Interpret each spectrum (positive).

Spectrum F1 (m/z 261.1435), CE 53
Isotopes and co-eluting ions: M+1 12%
56.0500 | 35.3 <C3H6N+>
68.0499 | 1.1
69.0702 | 3.2
73.0650 | 1.1
84.0447 | 100.0 <C4H6NO+>
85.0286 | 1.0
86.0602 | 2.8 <C4H8NO+>
86.0967 | 61.0 <C5H12N+>
102.0553 | 2.4 <C4H8NO2+>
114.0552 | 1.5
130.0502 | 5.9 <C5H8NO3+>
132.1023 | 26.5 <C6H14NO2+>
142.0504 | 4.4 <C6H8NO3+>
152.1080 | 1.5 <C9H14NO+>
169.0860 | 2.2 <C9H13O3+>
170.1177 | 1.4 <C9H16NO2+>
198.1131 | 4.3 <C10H16NO3+>
244.1180 | 6.0 <C11H18NO5+>
261.1451 | 18.7 <C11H21N2O5+ precursor>
Assignment: Formula C11H20N2O5, ion [M+H]+. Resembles gamma-Glutamylleucine (CC(C)CC(N=C(O)CCC(N)C(=O)O)C(=O)O) but not peak for peak; possibly an isomer. RT = 9.6 min

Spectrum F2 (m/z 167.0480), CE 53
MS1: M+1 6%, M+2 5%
56.0498 | 1.7
58.0530 | 33.5
59.9859 | 1.5
61.0108 | 1.8
67.0419 | 2.3
69.0574 | 3.4
80.0497 | 8.1
82.0652 | 1.7
85.0763 | 10.3 <C4H9N2+>
86.0841 | 18.5
89.0729 | 1.5
94.0655 | 8.2
95.0732 | 2.8
105.0379 | 2.6
107.0604 | 6.1
108.0117 | 28.2 <C2H6NO2S+>
108.0685 | 11.2
108.9955 | 3.9 <C2H5O3S+>
109.0767 | 2.1
121.0766 | 14.1
122.0841 | 21.0
126.0223 | 91.3 <C2H8NO3S+>
135.9235 | 1.7
150.0225 | 23.5 <C4H8NO3S+>
153.0753 | 1.7
167.0490 | 100.0 <C4H11N2O3S+ precursor>
Assignment: Ion formula C4H11N2O3S+; adduct and structure open. Likely class: Organic sulfonic acids and derivatives. RT = 9.7 min

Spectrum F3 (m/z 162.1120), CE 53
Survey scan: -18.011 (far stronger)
57.0340 | 15.1 <C3H5O+>
58.0655 | 28.4 <C3H8N+>
58.9586 | 8.2
59.0733 | 13.7
60.0812 | 66.1 <C3H10N+>
74.0724 | 42.5
75.0759 | 28.5
85.0285 | 25.6 <C4H5O2+>
102.0916 | 27.7 <C5H12NO+>
103.0390 | 53.5 <C4H7O3+>
162.1128 | 100.0 <C7H16NO3+ precursor>
Assignment: Ion formula C7H16NO3+; adduct and structure open. RT = 10.2 min

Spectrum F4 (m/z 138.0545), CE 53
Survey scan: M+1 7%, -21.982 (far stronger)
51.0234 | 1.4 <C4H3+>
53.0391 | 4.5 <C4H5+>
65.0389 | 11.3 <C5H5+>
66.0340 | 0.7
66.0468 | 0.8
67.0420 | 0.6
67.0546 | 3.1 <C5H7+>
78.0340 | 2.7 <C5H4N+>
79.0418 | 4.6 <C5H5N+•>
80.0500 | 1.0
92.0497 | 6.6 <C6H6N+>
93.0576 | 6.3 <C6H7N+•>
94.0654 | 33.9 <C6H8N+>
95.0495 | 0.8
96.0446 | 12.7 <C5H6NO+>
110.0604 | 29.3 <C6H8NO+>
125.0474 | 0.6
138.0554 | 100.0 <C7H8NO2+ precursor>
Assignment: Ion formula C7H8NO2+; adduct and structure open. RT = 10.3 min

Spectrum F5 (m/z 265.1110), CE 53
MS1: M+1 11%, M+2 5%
54.0344 | 6.6 <C3H4N+>
66.8953 | 3.2
81.0450 | 42.4 <C4H5N2+>
113.0296 | 20.7
122.0716 | 100.0 <C6H8N3+>
125.0157 | 14.5
144.0480 | 27.8 <C6H10NOS+>
Assignment: Level 2: Thiamine | C12H17N4OS | [M]+ | Cc1ncc(C[n+]2csc(CCO)c2C)c(=N)[nH]1. RT = 10.6 min

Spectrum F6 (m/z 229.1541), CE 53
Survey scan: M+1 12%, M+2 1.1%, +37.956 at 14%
55.0183 | 2.3
58.0656 | 18.0 <C3H8N+>
59.0733 | 2.5
60.0813 | 10.7 <C3H10N+>
63.9620 | 2.2
68.0500 | 4.4 <C4H6N+>
70.0654 | 100.0 <C4H8N+>
96.0811 | 14.9 <C6H10N+>
114.0556 | 2.7
124.0764 | 3.1
126.9954 | 2.3
142.0866 | 27.8 <C7H12NO2+>
179.9868 | 2.2
229.1553 | 60.7 <C11H21N2O3+ precursor>
Assignment: Ion formula C11H21N2O3+; adduct and structure open. RT = 10.7 min.
Structure candidates for C11H20N2O3 [M]+, most likely first: Tmap, CC(C(=O)N1CCCC1C(=O)[O-])[N+](C)(C)C: 0.30; other: 0.70

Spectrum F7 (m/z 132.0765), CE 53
62.9821 | 1.3
68.0497 | 1.5
69.0703 | 1.3
72.0556 | 1.1
86.0603 | 1.6
86.0967 | 10.9
87.0556 | 4.8 <C3H7N2O+>
87.0793 | 1.5
90.0553 | 100.0 <C3H8NO2+>
90.9769 | 12.8
114.0667 | 2.2 <C4H8N3O+>
115.0504 | 1.3 <C4H7N2O2+>
132.0772 | 61.1 <C4H10N3O2+ precursor>
Assignment: [M+H]+, C4H9N3O2, CN(CC(=O)O)C(=N)N, Creatine [level 2]. RT = 11.3 min

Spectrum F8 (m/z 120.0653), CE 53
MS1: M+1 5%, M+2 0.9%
56.0500 | 100.0 <C3H6N+>
57.0340 | 10.6 <C3H5O+>
62.9821 | 1.4
74.0603 | 93.9 <C3H8NO+>
75.0443 | 4.5 <C3H7O2+>
84.0446 | 4.3 <C4H6NO+>
102.0553 | 21.5 <C4H8NO2+>
103.0546 | 1.3
120.0660 | 5.2 <C4H10NO3+ precursor>
Assignment: Ion C4H10NO3+, likely [M+H]+ of C4H9NO3; structure open. RT = 11.3 min.
Structure candidates for C4H9NO3 [M+H]+, most likely first: threonine, CC(O)C(N)C(=O)O: 0.16; other: 0.84

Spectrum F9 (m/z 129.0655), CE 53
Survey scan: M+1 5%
56.0500 | 19.7 <C3H6N+>
83.0606 | 100.0 <C4H7N2+>
129.0661 | 16.9 <C5H9N2O2+ precursor>
Assignment: Ion formula C5H9N2O2+; adduct and structure open. Likely class: Carboxylic acids and derivatives. RT = 11.7 min.
Structure candidates, most likely first: Glutamine, NC(=O)CCC(N)C(=O)O as [M+H-H2O]+: 0.30; 2-Amino-4-cyanobutanoic acid, N#CCCC(N)C(=O)O as [M+H]+: 0.17; 5-amino-3,4-dihydro-2H-pyrrole-2-carboxylic acid, NC1=NC(C(=O)O)CC1 as [M+H]+: 0.06; other: 0.47

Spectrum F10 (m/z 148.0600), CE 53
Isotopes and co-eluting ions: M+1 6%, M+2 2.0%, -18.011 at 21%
56.0500 | 30.3 <C3H6N+>
84.0447 | 100.0 <C4H6NO+>
85.0287 | 2.6
102.0552 | 16.4 <C4H8NO2+>
130.0503 | 10.4 <C5H8NO3+>
148.0609 | 3.4 <C5H10NO4+ precursor>
Assignment: [M+H]+ of C5H9NO4: glutamic acid, NC(CCC(=O)O)C(=O)O. Likely class: Carboxylic acids and derivatives. RT = 11.7 min.
Structure candidates for C5H9NO4 [M+H]+, most likely first: glutamic acid, NC(CCC(=O)O)C(=O)O: 0.92; other: 0.08

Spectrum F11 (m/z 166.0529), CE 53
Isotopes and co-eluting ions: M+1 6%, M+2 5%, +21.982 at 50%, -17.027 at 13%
56.0500 | 91.3 <C3H6N+>
57.0214 | 1.6
57.0340 | 2.4 <C3H5O+>
58.0656 | 3.0 <C3H8N+>
63.0233 | 1.4
65.0060 | 4.0 <CH5OS+>
65.0388 | 1.1 <C5H5+>
68.0259 | 1.7
74.0239 | 100.0 <C2H4NO2+>
74.0603 | 3.9 <C3H8NO+>
75.0266 | 14.6
75.0310 | 1.9
84.0448 | 2.1 <C4H6NO+>
85.0286 | 1.1 <C4H5O2+>
89.0388 | 7.0
90.0467 | 2.4
99.0000 | 3.9
102.0553 | 16.6 <C4H8NO2+>
103.0547 | 6.3
120.0811 | 9.3
125.0156 | 24.3
149.0273 | 12.7 <C5H9O3S+>
166.0537 | 8.7 <C5H12NO3S+ precursor>
Assignment: [M+H]+ of Methionine sulfoxide (C5H11NO3S); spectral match. C[S+]([O-])CCC(N)C(=O)O Regioisomers cannot be ruled out by MS2. RT = 12.1 min

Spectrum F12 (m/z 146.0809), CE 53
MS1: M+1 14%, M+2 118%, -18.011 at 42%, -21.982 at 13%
55.0547 | 9.3 <C4H7+>
56.0500 | 39.0 <C3H6N+>
60.0448 | 12.1 <C2H6NO+>
62.9297 | 7.8
63.9896 | 6.7
64.9278 | 22.9
71.0194 | 6.9
72.0448 | 11.3 <C3H6NO+>
81.0337 | 29.1 <C5H5O+>
82.0652 | 16.8 <C5H8N+>
83.0494 | 19.0 <C5H7O+>
84.0445 | 100.0 <C4H6NO+>
86.0602 | 9.7 <C4H8NO+>
100.0757 | 9.7 <C5H10NO+>
110.0602 | 15.4 <C6H8NO+>
111.0447 | 13.3 <C6H7O2+>
128.0711 | 18.1 <C6H10NO2+>
129.0554 | 7.6 <C6H9O3+>
130.0502 | 23.0 <C5H8NO3+>
139.9681 | 7.7
146.0818 | 26.5 <C6H12NO3+ precursor>
Assignment: Ion formula C6H12NO3+; adduct and structure open. RT = 12.2 min.
Structure candidates, most likely first: Fucosamine, CC1OC(O)C(N)C(O)C1O as [M+H-H2O]+: 0.13; NC1COC2C(O)COC12 as [M+H]+: 0.06; Mycosamine, CC(O)C(O)C(N)C(O)C=O as [M+H-H2O]+: 0.03; 2-amino-2,3-dideoxy-glucoyranose, NC1CC(O)C(CO)OC1O as [M+H-H2O]+: 0.03; other: 0.75

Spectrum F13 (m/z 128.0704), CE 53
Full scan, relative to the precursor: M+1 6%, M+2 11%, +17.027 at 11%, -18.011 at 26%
55.0547 | 53.2 <C4H7+>
67.0420 | 24.5
69.9967 | 13.5
81.0333 | 12.1 <C5H5O+>
82.0653 | 100.0 <C5H8N+>
91.9512 | 19.0
92.1287 | 14.1
100.0764 | 13.5 <C5H10NO+>
128.0711 | 78.4 <C6H10NO2+ precursor>
Assignment: Ion formula C6H10NO2+; adduct and structure open. RT = 12.5 min

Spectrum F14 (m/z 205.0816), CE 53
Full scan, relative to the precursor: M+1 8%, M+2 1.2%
56.0500 | 34.0 <C3H6N+>
63.9366 | 1.7
68.0497 | 6.4 <C4H6N+>
76.0395 | 11.1 <C2H6NO2+>
80.0869 | 2.1
84.0446 | 100.0 <C4H6NO+>
85.0285 | 4.4 <C4H5O2+>
91.9524 | 2.7
102.8955 | 1.8
130.0506 | 13.8 <C5H8NO3+>
142.0504 | 15.5 <C6H8NO3+>
188.0558 | 5.6 <C7H10NO5+>
205.0824 | 3.7 <C7H13N2O5+ precursor>
Assignment: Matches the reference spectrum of Glutamylglycine. Formula C7H12N2O5, ion [M+H]+, structure NC(CCC(=O)NCC(=O)O)C(=O)O. RT = 12.6 min

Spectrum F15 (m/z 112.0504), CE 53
52.0112 | 6.9
52.0188 | 7.4 <C3H2N+>
54.0385 | 7.6
62.0030 | 7.8
69.0452 | 11.5 <C3H5N2+>
95.0243 | 55.7 <C4H3N2O+>
112.0510 | 100.0 <C4H6N3O+ precursor>
Assignment: Ion C4H6N3O+, likely [M+H]+ of C4H5N3O; structure open. RT = 12.6 min.
Structure candidates for C4H5N3O [M+H]+, most likely first: Cytosine, N=c1ccnc(O)[nH]1: 0.47; other: 0.53

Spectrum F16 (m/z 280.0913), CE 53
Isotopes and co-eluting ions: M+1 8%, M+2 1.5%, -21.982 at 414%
56.0500 | 12.2
58.0657 | 6.1 <C3H8N+ dimethyliminium>
60.0812 | 28.9 <C3H10N+ protonated trimethylamine>
71.0733 | 36.2
86.0967 | 36.7 <C5H12N+>
91.9497 | 7.7
104.1073 | 90.9 <C5H14NO+ choline>
139.8618 | 6.6
205.8844 | 6.6
221.0194 | 68.5 <C5H11NaO6P+>
237.7580 | 7.0
280.0931 | 100.0 <C8H20NNaO6P+ precursor>
Assignment: Neutral formula C8H20NO6P ([M+Na]+); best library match Glycero-3-phosphocholine, SMILES C[N+](C)(C)CCOP(=O)([O-])OCC(O)CO. RT = 13.8 min

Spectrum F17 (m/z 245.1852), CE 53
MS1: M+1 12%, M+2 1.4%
55.0548 | 3.0
56.0499 | 15.1 <C3H6N+>
58.0656 | 5.5 <C3H8N+>
67.0546 | 8.6 <C5H7+>
69.9207 | 2.4
71.0077 | 2.3
84.0810 | 100.0 <C5H10N+>
91.9503 | 3.2
130.0868 | 16.4 <C6H12NO2+>
142.1230 | 6.3 <C8H16NO+>
182.8963 | 2.4
187.1449 | 27.2 <C9H19N2O2+>
245.1863 | 11.5 <C12H25N2O3+ precursor>
Assignment: Ion formula C12H25N2O3+; adduct and structure open. Likely class: Carboxylic acids and derivatives. RT = 13.8 min

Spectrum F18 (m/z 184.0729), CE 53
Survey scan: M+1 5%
56.0499 | 12.7 <C3H6N+>
56.9148 | 3.6
58.0656 | 10.5 <C3H8N+>
59.9308 | 4.8
60.0813 | 21.7 <C3H10N+>
71.0732 | 50.9
86.0966 | 67.1 <C5H12N+>
98.9845 | 100.0 <H4O4P+>
104.1073 | 6.7 <C5H14NO+>
125.0001 | 56.3 <C2H6O4P+>
147.9178 | 4.7
184.0738 | 73.7 <C5H15NO4P+ precursor>
Assignment: Ion formula C5H15NO4P+; adduct and structure open. RT = 13.9 min

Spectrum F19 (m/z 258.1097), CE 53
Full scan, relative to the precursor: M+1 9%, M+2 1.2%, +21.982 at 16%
56.0499 | 11.1 <C3H6N+>
57.0339 | 1.4 <C3H5O+>
58.0656 | 11.6 <C3H8N+>
59.0733 | 2.7
60.0812 | 36.9 <C3H10N+>
70.0654 | 1.6 <C4H8N+>
71.0732 | 48.4
86.0966 | 58.3 <C5H12N+>
98.9844 | 74.6 <H4O4P+>
104.1073 | 100.0 <C5H14NO+>
116.9948 | 1.1
125.0002 | 46.1 <C2H6O4P+>
184.0738 | 14.0 <C5H15NO4P+>
258.1106 | 40.8 <C8H21NO6P+ precursor>
Assignment: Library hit: Glycero-3-phosphocholine; C8H21NO6P; [M]+; C[N+](C)(C)CCOP(=O)(O)OCC(O)CO. RT = 14.1 min

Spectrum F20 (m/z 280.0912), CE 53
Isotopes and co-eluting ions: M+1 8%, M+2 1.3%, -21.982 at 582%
56.0500 | 9.4
58.0655 | 4.1 <C3H8N+ dimethyliminium>
60.0812 | 23.4 <C3H10N+ protonated trimethylamine>
62.9189 | 1.4
62.9699 | 1.5
71.0733 | 32.6
86.0966 | 27.7 <C5H12N+>
91.9508 | 1.6
103.0639 | 1.5
104.1073 | 62.6 <C5H14NO+ choline>
215.0455 | 1.5
221.0191 | 47.4 <C5H11NaO6P+>
252.1867 | 1.6
280.0928 | 100.0 <C8H20NNaO6P+ precursor>
Assignment: Glycero-3-phosphocholine, C8H20NO6P, [M+Na]+, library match (level 2). SMILES C[N+](C)(C)CCOP(=O)([O-])OCC(O)CO. RT = 14.2 min

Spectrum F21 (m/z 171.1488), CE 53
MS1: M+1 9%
55.0547 | 46.0 <C4H7+>
72.0446 | 100.0 <C3H6NO+>
84.0446 | 24.5 <C4H6NO+>
89.0711 | 26.0 <C3H9N2O+>
96.0684 | 21.7
144.0599 | 18.2
171.1504 | 30.8 <C9H19N2O+ precursor>
Assignment: Ion C9H19N2O+, likely [M+H]+ of C9H18N2O; structure open. RT = 14.2 min.
Structure candidates for C9H18N2O [M+H]+, most likely first: 3-Cyclohexyl-1,1-dimethylurea, CN(C)C(=O)NC1CCCCC1: 0.17; other: 0.83

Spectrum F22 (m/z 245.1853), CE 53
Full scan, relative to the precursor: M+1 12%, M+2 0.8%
53.0374 | 9.8
56.0500 | 16.6 <C3H6N+>
58.0656 | 23.4 <C3H8N+>
59.0496 | 33.2 <C3H7O+>
59.0692 | 9.4
67.0546 | 14.7 <C5H7+>
68.0579 | 18.0
84.0808 | 100.0 <C5H10N+>
85.0844 | 39.2
91.9522 | 13.8
106.8585 | 11.7
127.9343 | 12.8
129.8780 | 13.7
143.1261 | 14.4
187.1448 | 15.2 <C9H19N2O2+>
188.1486 | 28.6
228.1805 | 14.2
Assignment: Ion formula C12H25N2O3+; adduct and structure open. RT = 14.5 min

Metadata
Species: Rattus norvegicus
MS platform: Thermo Q Exactive Orbitrap
Time: 3 weeks treatment
Health: control (group housed)
Treatment: vehicle (saline)
Material: serum
Sample: group: Control
Title: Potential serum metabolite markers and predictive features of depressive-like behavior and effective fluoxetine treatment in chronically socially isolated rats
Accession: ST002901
